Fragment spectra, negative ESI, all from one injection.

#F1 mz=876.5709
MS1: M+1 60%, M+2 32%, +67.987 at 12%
m/z 259.2409;58 [C19H31-] 303.2308;1000 [C20H31O2-] 305.2464;480 [C20H33O2-] 530.3208;83 [C27H49NO7P-] 816.5494;449 [C47H79NO8P-]
Identity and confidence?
phosphatidylcholine; PC 20:3_20:4; C48H82NO8P; [M+HCOO]-. Double-bond positions are not determined. Elutes at 511 s. CE 25.

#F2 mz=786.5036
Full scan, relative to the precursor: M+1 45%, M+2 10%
m/z 78.9576;58 [O3P-] 108.9598;43 110.9338;56 121.9998;45 [C2H5NO3P-] 124.1505;42 140.0101;180 [C2H7NO4P-] 196.0366;122 [C5H11NO5P-] 227.1794;104 [C17H23-] 229.1934;59 279.2316;705 [C18H31O2-] 281.2222;470 [C14H34O3P-] 281.2537;1000 283.2415;349 [C21H31-] 303.2304;539 [C20H31O2-] 325.2148;634 [C22H29O2-] 327.2306;764 [C22H31O2-] 460.2784;61 476.2755;139 [C23H43NO7P-] 478.2910;296 [C23H45NO7P-] 786.5028;960 [C45H73NO8P- precursor]
What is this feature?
PE 40:8, C45H74NO8P, [M-H]-; phosphatidylethanolamine by its class-specific fragments. Only the total of carbons and double bonds is known. Elutes at 506 s. CE 25.

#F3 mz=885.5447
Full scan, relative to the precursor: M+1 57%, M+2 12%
m/z 78.0202;17 108.1114;24 127.8489;19 134.9854;19 152.9938;47 [C3H6O5P-] 162.1615;18 222.9991;52 [C6H8O7P-] 232.2196;20 241.0099;222 [C6H10O8P-] 262.2013;21 281.2465;220 [C18H33O2-] 297.0348;39 303.2334;24 303.2760;18 305.2460;260 [C20H33O2-] 417.2376;145 [C21H38O6P-] 420.3441;19 475.2280;20 [C19H40O11P-] 579.2925;89 597.3019;28 668.7482;25 805.0833;23 885.5442;1000 [C47H82O13P- precursor]
Identity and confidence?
Fragments are those of a phosphatidylinositol. Mass fits PI 18:1_20:3, C47H83O13P, as [M-H]-. Double-bond positions are not determined. Elutes at 511 s. CE 25.

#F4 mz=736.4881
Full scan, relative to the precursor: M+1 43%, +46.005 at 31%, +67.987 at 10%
m/z 140.0098;80 [C2H7NO4P-] 196.0360;63 [C5H11NO5P-] 253.2155;398 [C16H29O2-] 255.2311;575 [C16H31O2-] 257.2255;183 [C19H29-] 259.2405;62 [C19H31-] 301.2151;922 [C20H29O2-] 303.2307;1000 [C20H31O2-] 450.2602;77 [C21H41NO7P-] 452.2739;92 [C21H43NO7P-] 736.4875;481 [C41H71NO8P- precursor]
Identity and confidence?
Fragments are those of a phosphatidylethanolamine. Mass fits PE 36:5, C41H72NO8P, as [M-H]-. Only the total of carbons and double bonds is known. Elutes at 508 s. CE 25.

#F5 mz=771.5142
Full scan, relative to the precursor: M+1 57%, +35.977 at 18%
m/z 152.9945;88 [C3H6O5P-] 255.2315;290 [C16H31O2-] 279.2309;147 [C18H31O2-] 281.2474;98 [C18H33O2-] 305.2463;1000 [C20H33O2-] 483.2633;44 771.5143;687 [C42H76O10P- precursor]
Annotation?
Level 3: PG 36:3 | C42H77O10P | [M-H]-. Sum composition; the individual chains are not resolved. Elutes at 516 s. CE 25.

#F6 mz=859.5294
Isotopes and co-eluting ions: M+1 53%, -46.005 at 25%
m/z 78.9572;55 81.0852;35 102.9550;149 152.9937;62 222.9982;41 241.0097;232 [C6H10O8P-] 255.2311;158 [C16H31O2-] 277.2159;76 [C18H29O2-] 279.2293;44 281.2505;32 282.2527;34 297.0359;36 [C9H14O9P-] 305.2458;152 [C20H33O2-] 391.2234;82 [C19H36O6P-] 403.1824;29 483.3107;30 553.2748;74 [C25H46O11P-] 747.0700;29 859.5301;1000 [C45H80O13P- precursor]
Which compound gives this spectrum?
PI 16:0_20:3, C45H81O13P, [M-H]-; phosphatidylinositol by its class-specific fragments. Elutes at 512 s. CE 25.

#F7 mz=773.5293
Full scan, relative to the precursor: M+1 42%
m/z 140.0106;47 196.0369;53 251.2009;65 255.2318;61 [C16H31O2-] 267.2310;642 [C17H31O2-] 268.2346;412 281.2464;959 [C18H33O2-] 282.2502;1000 283.2498;417 284.2448;205 327.2312;553 [C22H31O2-] 328.2343;577 464.2777;162 465.2783;90 574.1539;41 715.5114;49
Identity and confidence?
Lipid: PG 18:1_18:1 (C42H79O10P, [M-H]-). Elutes at 514 s. CE 25.

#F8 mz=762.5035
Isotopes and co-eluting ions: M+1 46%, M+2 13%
m/z 140.0098;46 196.0357;44 [C5H11NO5P-] 257.2253;48 [C19H29-] 259.2415;74 [C19H31-] 279.2309;458 [C18H31O2-] 281.2466;176 [C18H33O2-] 301.2151;276 [C20H29O2-] 303.2307;1000 [C20H31O2-] 476.2768;73 762.5035;276 [C43H73NO8P- precursor]
Identity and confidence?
PE 38:6, C43H74NO8P, [M-H]-; phosphatidylethanolamine by its class-specific fragments. Only the total of carbons and double bonds is known. Elutes at 514 s. CE 25.

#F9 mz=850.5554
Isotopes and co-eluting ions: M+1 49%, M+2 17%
m/z 168.0410;67 [C4H11NO4P-] 253.2148;116 [C16H29O2-] 255.2306;41 [C16H31O2-] 257.2260;49 [C19H29-] 259.2404;67 [C19H31-] 279.2308;441 [C18H31O2-] 281.2467;214 [C18H33O2-] 285.2574;43 [C21H33-] 301.2149;407 [C20H29O2-] 303.2307;1000 [C20H31O2-] 327.2310;51 [C22H31O2-] 329.2461;209 [C22H33O2-] 504.3051;78 [C25H47NO7P-] 790.5342;791 [C45H77NO8P-]
Best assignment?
PC 38:6, C46H80NO8P, [M+HCOO]-; phosphatidylcholine by its class-specific fragments. Only the total of carbons and double bonds is known. Elutes at 506 s. CE 25.

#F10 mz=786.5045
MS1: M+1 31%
m/z 78.0850;92 78.9575;115 [O3P-] 140.0102;106 [C2H7NO4P-] 158.1315;92 161.8251;90 232.1977;81 255.2323;94 279.2310;873 [C18H31O2-] 281.2503;143 283.2412;519 [C21H31-] 303.2306;433 [C20H31O2-] 327.2308;1000 [C22H31O2-] 476.2737;188 [C23H43NO7P-] 786.5127;454
What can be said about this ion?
PE 40:8, C45H74NO8P, [M-H]-; phosphatidylethanolamine by its class-specific fragments. Elutes at 513 s. CE 25.

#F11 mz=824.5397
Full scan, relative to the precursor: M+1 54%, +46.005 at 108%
m/z 119.1019;78 168.0404;158 184.8858;108 253.2147;197 [C16H29O2-] 255.2305;462 [C16H31O2-] 257.2257;92 [C19H29-] 279.2309;151 [C18H31O2-] 301.2149;918 [C20H29O2-] 303.2305;1000 [C20H31O2-] 304.2345;144 309.2770;128 [C20H37O2-] 480.3059;157 [C23H47NO7P-] 528.3071;98 [C27H47NO7P-] 764.5171;856 [C43H75NO8P-]
Identity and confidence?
Lipid: PC 36:5 (C44H78NO8P, [M+HCOO]-). Only the total of carbons and double bonds is known. Elutes at 513 s. CE 25.

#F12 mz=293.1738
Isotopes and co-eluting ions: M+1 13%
m/z 193.1570;52 220.1453;220 [C14H20O2-•] 221.1305;56 221.1528;726 [C14H21O2-] 236.1036;1000 [C13H16O4-•] 255.2392;41 293.1745;277 [C17H25O4- precursor]
Which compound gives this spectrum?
Likely formula C17H26O4 ([M-H]-, ion C17H25O4-). Elutes at 514 s. CE 25.
Chance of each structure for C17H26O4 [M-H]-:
  CC(C)(C)C1=CC(O)(CCC(=O)O)C=C(C(C)(C)C)C1=O (0.37)
  CCOC(=O)C1=CC(O)(C(C)(C)C)C(=O)C(C(C)(C)C)=C1 (0.04)
  (3,5-ditert-butyl-4-hydroxyphenyl) 3-hydroxypropanoate, CC(C)(C)c1cc(OC(=O)CCO)cc(C(C)(C)C)c1O (0.04)
  something else (0.55)

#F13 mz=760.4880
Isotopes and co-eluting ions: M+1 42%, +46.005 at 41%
m/z 82.1176;71 129.9812;72 196.0360;90 [C5H11NO5P-] 253.2157;258 [C16H29O2-] 255.2313;980 [C16H31O2-] 281.2231;82 [C14H34O3P-] 283.2419;199 [C21H31-] 327.2310;498 [C22H31O2-] 452.2751;1000 [C21H43NO7P-] 744.8195;68 753.6430;76 760.4922;157 [C43H71NO8P- precursor]
What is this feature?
[M-H]- of PE 16:1_22:6, C43H72NO8P (rule-based lipid annotation). Elutes at 516 s. CE 25.

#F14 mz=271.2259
m/z 209.1525;32 [C13H21O2-] 209.1889;40 [C14H25O-] 225.2208;52 [C15H29O-] 253.1786;50 271.2264;1000 [C16H31O3- precursor]
Which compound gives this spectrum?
Ion formula C16H31O3-; adduct and structure open. Elutes at 518 s. CE 25.

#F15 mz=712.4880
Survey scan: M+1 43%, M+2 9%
m/z 253.2155;323 [C16H29O2-] 279.2310;1000 [C18H31O2-] 450.2582;52 [C21H41NO7P-] 712.4884;206 [C39H71NO8P- precursor]
What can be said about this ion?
[M-H]- of PE 16:1_18:2, C39H72NO8P (rule-based lipid annotation). Elutes at 515 s. CE 25.

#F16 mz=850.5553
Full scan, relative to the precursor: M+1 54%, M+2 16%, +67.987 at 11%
m/z 168.0412;55 [C4H11NO4P-] 224.0674;49 [C7H15NO5P-] 255.2310;738 [C16H31O2-] 279.2310;335 [C18H31O2-] 281.2480;76 283.2411;232 [C21H31-] 301.2165;147 303.2305;825 [C20H31O2-] 327.2306;669 [C22H31O2-] 329.2451;86 480.3066;127 [C23H47NO7P-] 504.3084;83 790.5347;1000 [C45H77NO8P-]
Annotation?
phosphatidylcholine; PC 38:6; C46H80NO8P; [M+HCOO]-. Only the total of carbons and double bonds is known. Elutes at 512 s. CE 25.

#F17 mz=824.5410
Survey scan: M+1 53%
m/z 168.0410;52 [C4H11NO4P-] 253.2156;76 [C16H29O2-] 255.2314;438 [C16H31O2-] 257.2257;179 [C19H29-] 279.2309;49 [C18H31O2-] 281.2447;59 301.2151;1000 [C20H29O2-] 303.2302;233 [C20H31O2-] 331.2613;70 [C22H35O2-] 480.3046;113 [C23H47NO7P-] 764.5193;629 [C43H75NO8P-] 824.5432;43 [C45H79NO10P- precursor]
What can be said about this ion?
Lipid: PC 16:0_20:5 (C44H78NO8P, [M+HCOO]-). Double-bond positions are not determined. Elutes at 506 s. CE 25.

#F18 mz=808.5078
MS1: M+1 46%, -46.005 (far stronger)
m/z 78.9573;286 117.9664;65 152.9938;686 [C3H6O5P-] 255.2309;557 [C16H31O2-] 277.2155;83 [C18H29O2-] 281.2476;279 283.2621;960 [C18H35O2-] 301.2159;235 [C20H29O2-] 303.2307;121 [C20H31O2-] 329.2417;83 346.2705;102 391.2251;324 [C26H31O3-] 409.2330;95 [C19H38O7P-] 417.2372;169 [C21H38O6P-] 419.2538;465 [C21H40O6P-] 437.2050;101 437.2654;250 467.3488;77 [C31H47O3-] 721.4760;1000 [C41H70O8P-] 740.5067;85 808.5117;255 [C44H75NO10P- precursor]
Best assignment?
phosphatidylserine; PS 38:5; C44H76NO10P; [M-H]-. Elutes at 514 s. CE 25.

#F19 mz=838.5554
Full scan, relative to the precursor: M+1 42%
m/z 168.0412;43 [C4H11NO4P-] 255.2307;77 [C16H31O2-] 259.2408;57 [C19H31-] 267.2313;382 [C17H31O2-] 301.2159;52 [C20H29O2-] 303.2308;1000 [C20H31O2-] 315.2312;155 [C21H31O2-] 492.3082;78 778.5346;570 [C44H77NO8P-]
Best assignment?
Fragments are those of a phosphatidylcholine. Mass fits PC 17:1_20:4, C45H80NO8P, as [M+HCOO]-. Elutes at 515 s. CE 25.

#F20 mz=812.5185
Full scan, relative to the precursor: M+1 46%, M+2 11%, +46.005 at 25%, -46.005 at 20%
m/z 83.9659;47 90.9345;48 140.0099;63 [C2H7NO4P-] 196.8259;55 222.2281;48 229.1937;60 [C17H25-] 241.2159;342 [C15H29O2-] 255.2305;149 [C16H31O2-] 259.2438;79 283.2411;499 [C21H31-] 289.2155;328 [C19H29O2-] 303.2308;1000 [C20H31O2-] 305.2462;923 [C20H33O2-] 327.2306;948 [C22H31O2-] 407.0384;62 466.2924;81 [C29H40NO4-] 502.2916;174 530.6283;58 684.9971;57 752.5184;601 812.5226;354 [C47H75NO8P- precursor]
Identity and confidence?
Head-group and chain ions give phosphatidylethanolamine: PE 20:3_22:6, C47H76NO8P, [M-H]-. Double-bond positions are not determined. Elutes at 510 s. CE 25.

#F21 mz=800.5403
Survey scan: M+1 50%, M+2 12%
m/z 255.2313;349 [C16H31O2-] 277.2152;1000 [C18H29O2-] 281.2465;62 [C18H33O2-] 480.3022;68 740.5187;438 [C41H75NO8P-]
Which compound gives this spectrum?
phosphatidylcholine; PC 16:0_18:3; C42H78NO8P; [M+HCOO]-. Chain lengths come from the fragments; sn-positions and double-bond positions are open. Elutes at 518 s. CE 25.

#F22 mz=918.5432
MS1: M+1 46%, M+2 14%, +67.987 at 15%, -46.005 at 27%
m/z 112.9838;1000 [C2H2NaO4-]
What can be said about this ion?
Ion formula C48H82NNaO12P-; adduct and structure open. This ion alone may not settle the call. Elutes at 516 s. CE 25.

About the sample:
Instrument: Thermo Q Exactive Plus Orbitrap
Run type: pooled QC
Method: negative mode, reversed phase C18
This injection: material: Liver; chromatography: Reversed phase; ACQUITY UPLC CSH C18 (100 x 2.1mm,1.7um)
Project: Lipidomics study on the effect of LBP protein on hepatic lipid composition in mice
